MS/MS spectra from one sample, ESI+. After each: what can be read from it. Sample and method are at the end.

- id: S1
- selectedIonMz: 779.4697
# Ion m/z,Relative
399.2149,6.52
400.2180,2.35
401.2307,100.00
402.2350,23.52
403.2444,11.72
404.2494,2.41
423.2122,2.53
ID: Unknown. tR 328 s.

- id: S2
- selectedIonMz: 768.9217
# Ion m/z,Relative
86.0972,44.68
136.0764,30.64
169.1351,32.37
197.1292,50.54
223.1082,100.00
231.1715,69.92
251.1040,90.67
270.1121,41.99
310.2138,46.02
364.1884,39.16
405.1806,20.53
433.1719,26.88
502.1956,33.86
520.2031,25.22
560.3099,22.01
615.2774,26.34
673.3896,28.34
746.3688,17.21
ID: Unassigned. tR 280 s.

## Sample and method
Sample origin: Kyphosus
Instrument: maXis
Study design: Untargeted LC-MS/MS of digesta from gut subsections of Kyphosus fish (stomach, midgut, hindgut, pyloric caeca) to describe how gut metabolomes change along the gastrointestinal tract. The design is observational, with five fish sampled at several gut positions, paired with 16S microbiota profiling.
Sample metadata: method: polar C18, ESI positive, DDA, maXis HD; material: gut digesta; gut section: pyloric caeca; extract: 50% MeOH/H2O
Data set: Fishgut Samples from Kona June 2019
